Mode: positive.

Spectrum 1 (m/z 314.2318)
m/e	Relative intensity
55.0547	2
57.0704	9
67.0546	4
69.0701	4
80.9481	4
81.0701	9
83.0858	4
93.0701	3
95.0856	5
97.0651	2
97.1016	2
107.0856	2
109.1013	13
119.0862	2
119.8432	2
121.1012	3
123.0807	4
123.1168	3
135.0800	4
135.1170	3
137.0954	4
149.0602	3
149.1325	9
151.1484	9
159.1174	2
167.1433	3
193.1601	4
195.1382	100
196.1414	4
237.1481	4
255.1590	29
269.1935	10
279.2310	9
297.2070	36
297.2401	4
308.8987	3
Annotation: Likely formula C17H28O4 ([M+NH4]+, ion C17H32NO4+). Estimated probability 0.87. Eluted at 4.4 min.
Peaks: 57.0704 C4H9+; 69.0701 C5H9+; 81.0701 C6H9+; 95.0856 C7H11+; 109.1013 C8H13+; 123.0807 C8H11O+; 149.1325 C11H17+; 151.1484 C11H19+; 195.1382 C12H19O2+; 237.1481 C14H21O3+; 255.1590 C14H23O4+; 297.2070 C17H29O4+

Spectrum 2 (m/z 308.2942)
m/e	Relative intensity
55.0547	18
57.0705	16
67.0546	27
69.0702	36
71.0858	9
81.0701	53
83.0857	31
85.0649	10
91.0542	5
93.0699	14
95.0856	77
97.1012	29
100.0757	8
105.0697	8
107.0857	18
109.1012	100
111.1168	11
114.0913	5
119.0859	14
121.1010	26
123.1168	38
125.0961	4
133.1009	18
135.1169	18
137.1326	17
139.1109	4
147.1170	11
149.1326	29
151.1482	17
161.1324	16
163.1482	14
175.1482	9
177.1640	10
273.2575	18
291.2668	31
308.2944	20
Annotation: Ion formula C20H38NO+; adduct and structure open. Estimated probability 1.00. Eluted at 4.5 min.
Peaks: 55.0547 C4H7+; 57.0705 C4H9+; 67.0546 C5H7+; 69.0702 C5H9+; 71.0858 C5H11+; 81.0701 C6H9+; 83.0857 C6H11+; 85.0649 C5H9O+; 91.0542 C7H7+; 93.0699 C7H9+; 95.0856 C7H11+; 97.1012 C7H13+; 100.0757 C5H10NO+; 105.0697 C8H9+; 107.0857 C8H11+; 109.1012 C8H13+; 111.1168 C8H15+; 114.0913 C6H12NO+; 119.0859 C9H11+; 121.1010 C9H13+; 123.1168 C9H15+; 125.0961 C8H13O+; 133.1009 C10H13+; 135.1169 C10H15+; 137.1326 C10H17+; 139.1109 C9H15O+; 147.1170 C11H15+; 149.1326 C11H17+; 151.1482 C11H19+; 161.1324 C12H17+; 163.1482 C12H19+; 177.1640 C13H21+; 273.2575 C20H33+; 291.2668 C20H35O+; 308.2944 C20H38NO+ precursor

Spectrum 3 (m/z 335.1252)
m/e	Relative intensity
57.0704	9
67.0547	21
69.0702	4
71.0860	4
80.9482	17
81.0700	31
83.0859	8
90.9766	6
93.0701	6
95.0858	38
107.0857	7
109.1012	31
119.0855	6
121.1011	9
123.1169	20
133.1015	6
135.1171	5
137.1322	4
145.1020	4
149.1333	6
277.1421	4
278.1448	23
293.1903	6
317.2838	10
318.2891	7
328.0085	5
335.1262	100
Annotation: Ion formula C19H20NaO4+; adduct and structure open. Class: Benzene and substituted derivatives. This ion alone may not settle the call. Estimated probability 0.96. Eluted at 4.6 min.
Peaks: 57.0704 C4H9+; 67.0547 C5H7+; 69.0702 C5H9+; 71.0860 C5H11+; 81.0700 C6H9+; 83.0859 C6H11+; 93.0701 C7H9+; 95.0858 C7H11+; 107.0857 C8H11+; 109.1012 C8H13+; 119.0855 C9H11+; 121.1011 C9H13+; 123.1169 C9H15+; 133.1015 C10H13+; 135.1171 C10H15+; 145.1020 C11H13+; 149.1333 C11H17+; 335.1262 C19H20NaO4+ precursor

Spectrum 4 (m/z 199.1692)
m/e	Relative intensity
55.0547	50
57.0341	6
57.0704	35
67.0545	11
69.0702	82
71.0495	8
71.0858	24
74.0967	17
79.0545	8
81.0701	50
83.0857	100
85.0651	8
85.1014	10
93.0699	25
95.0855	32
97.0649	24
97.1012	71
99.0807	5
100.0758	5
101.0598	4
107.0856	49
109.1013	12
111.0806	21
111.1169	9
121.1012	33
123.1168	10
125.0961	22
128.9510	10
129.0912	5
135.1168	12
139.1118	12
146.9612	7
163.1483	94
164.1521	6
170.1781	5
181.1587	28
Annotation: Ion formula C12H23O2+; adduct and structure open. Estimated probability 1.00. Eluted at 4.7 min.
Possible structures (probability): 5-Dodecanolide, CCCCCCCC1CCCC(=O)O1 as [M+H]+, p=0.30; 3-hydroxylauric acid, CCCCCCCCCC(O)CC(=O)O as [M+H-H2O]+, p=0.03; other, p=0.67
Peaks: 55.0547 C4H7+; 57.0341 C3H5O+; 57.0704 C4H9+; 67.0545 C5H7+; 69.0702 C5H9+; 71.0495 C4H7O+; 71.0858 C5H11+; 79.0545 C6H7+; 81.0701 C6H9+; 83.0857 C6H11+; 85.0651 C5H9O+; 85.1014 C6H13+; 93.0699 C7H9+; 95.0855 C7H11+; 97.0649 C6H9O+; 97.1012 C7H13+; 99.0807 C6H11O+; 101.0598 C5H9O2+; 107.0856 C8H11+; 109.1013 C8H13+; 111.0806 C7H11O+; 111.1169 C8H15+; 121.1012 C9H13+; 123.1168 C9H15+; 125.0961 C8H13O+; 129.0912 C7H13O2+; 135.1168 C10H15+; 139.1118 C9H15O+; 163.1483 C12H19+; 181.1587 C12H21O+

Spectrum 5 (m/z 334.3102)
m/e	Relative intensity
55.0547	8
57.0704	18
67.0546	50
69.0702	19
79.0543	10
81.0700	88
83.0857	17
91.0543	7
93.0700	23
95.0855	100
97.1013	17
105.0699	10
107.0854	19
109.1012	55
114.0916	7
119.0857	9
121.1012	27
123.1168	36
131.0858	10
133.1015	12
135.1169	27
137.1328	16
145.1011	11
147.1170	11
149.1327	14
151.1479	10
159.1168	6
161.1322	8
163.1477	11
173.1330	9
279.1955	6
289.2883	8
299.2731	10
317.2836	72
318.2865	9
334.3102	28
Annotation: Ion formula C22H40NO+; adduct and structure open. Estimated probability 1.00. Eluted at 4.8 min.
Peaks: 55.0547 C4H7+; 57.0704 C4H9+; 67.0546 C5H7+; 69.0702 C5H9+; 79.0543 C6H7+; 81.0700 C6H9+; 83.0857 C6H11+; 91.0543 C7H7+; 93.0700 C7H9+; 95.0855 C7H11+; 97.1013 C7H13+; 105.0699 C8H9+; 107.0854 C8H11+; 109.1012 C8H13+; 114.0916 C6H12NO+; 119.0857 C9H11+; 121.1012 C9H13+; 123.1168 C9H15+; 131.0858 C10H11+; 133.1015 C10H13+; 135.1169 C10H15+; 137.1328 C10H17+; 145.1011 C11H13+; 147.1170 C11H15+; 149.1327 C11H17+; 151.1479 C11H19+; 159.1168 C12H15+; 161.1322 C12H17+; 163.1477 C12H19+; 173.1330 C13H17+; 289.2883 C21H37+; 299.2731 C22H35+; 317.2836 C22H37O+; 334.3102 C22H40NO+ precursor

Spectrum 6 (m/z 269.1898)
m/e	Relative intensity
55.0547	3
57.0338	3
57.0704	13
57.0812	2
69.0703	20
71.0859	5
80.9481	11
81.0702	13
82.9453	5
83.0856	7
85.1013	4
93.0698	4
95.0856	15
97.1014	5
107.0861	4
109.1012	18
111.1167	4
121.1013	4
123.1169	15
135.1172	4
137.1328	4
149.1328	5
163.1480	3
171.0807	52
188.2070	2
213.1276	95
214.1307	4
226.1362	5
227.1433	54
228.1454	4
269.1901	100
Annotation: Ion formula C19H25O+; adduct and structure open. Estimated probability 0.99. Eluted at 4.9 min.
Possible structures for C19H24O [M+H]+ (probability): CC1CCCC2(C)C1=CC(=O)c1cc(C(C)C)ccc12, p=0.10; other, p=0.90
Peaks: 57.0704 C4H9+; 69.0703 C5H9+; 71.0859 C5H11+; 81.0702 C6H9+; 83.0856 C6H11+; 93.0698 C7H9+; 95.0856 C7H11+; 97.1014 C7H13+; 107.0861 C8H11+; 109.1012 C8H13+; 123.1169 C9H15+; 135.1172 C10H15+; 137.1328 C10H17+; 149.1328 C11H17+; 171.0807 C12H11O+; 213.1276 C15H17O+; 227.1433 C16H19O+; 269.1901 C19H25O+ precursor

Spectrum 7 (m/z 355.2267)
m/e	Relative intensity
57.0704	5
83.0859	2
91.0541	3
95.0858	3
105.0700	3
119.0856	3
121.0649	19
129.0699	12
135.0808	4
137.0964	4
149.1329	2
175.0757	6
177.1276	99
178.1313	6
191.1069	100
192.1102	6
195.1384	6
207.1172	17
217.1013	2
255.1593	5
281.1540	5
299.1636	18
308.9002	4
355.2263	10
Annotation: Likely formula C23H30O3 ([M+H]+, ion C23H31O3+). Estimated probability 0.95. Eluted at 4.9 min.
Possible structures for C23H30O3 [M+H]+ (probability): Cc1cc(C(C)(C)C)cc(Cc2cc(C(C)(C)C)cc(C=O)c2O)c1O, p=0.14; other, p=0.86
Peaks: 57.0704 C4H9+; 121.0649 C8H9O+; 129.0699 C10H9+; 175.0757 C11H11O2+; 177.1276 C12H17O+; 191.1069 C12H15O2+; 195.1384 C12H19O2+; 207.1172 C16H15+; 281.1540 C19H21O2+; 299.1636 C19H23O3+; 355.2263 C23H31O3+ precursor

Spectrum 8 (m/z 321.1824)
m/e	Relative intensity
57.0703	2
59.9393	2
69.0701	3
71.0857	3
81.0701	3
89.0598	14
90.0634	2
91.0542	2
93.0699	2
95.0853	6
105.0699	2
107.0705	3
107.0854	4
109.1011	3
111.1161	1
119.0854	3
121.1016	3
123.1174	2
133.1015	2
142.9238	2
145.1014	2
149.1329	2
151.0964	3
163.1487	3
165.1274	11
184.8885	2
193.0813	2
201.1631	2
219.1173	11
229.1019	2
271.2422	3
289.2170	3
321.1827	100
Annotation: Ion formula C20H26NaO2+; adduct and structure open. This ion alone may not settle the call. Estimated probability 0.91. Eluted at 4.9 min.
Peaks: 57.0703 C4H9+; 69.0701 C5H9+; 71.0857 C5H11+; 81.0701 C6H9+; 91.0542 C7H7+; 93.0699 C7H9+; 95.0853 C7H11+; 105.0699 C8H9+; 107.0854 C8H11+; 109.1011 C8H13+; 111.1161 C8H15+; 119.0854 C9H11+; 121.1016 C9H13+; 123.1174 C9H15+; 133.1015 C10H13+; 145.1014 C11H13+; 149.1329 C11H17+; 163.1487 C12H19+; 165.1274 C11H17O+; 201.1631 C15H21+; 219.1173 C17H15+; 321.1827 C20H26NaO2+ precursor

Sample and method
Source given for the study: environmental samples
Instrument: Q Exactive
Preparation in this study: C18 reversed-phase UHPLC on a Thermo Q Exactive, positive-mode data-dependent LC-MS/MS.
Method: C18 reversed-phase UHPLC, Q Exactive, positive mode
Study: EMP 500 Metabolomics
Repository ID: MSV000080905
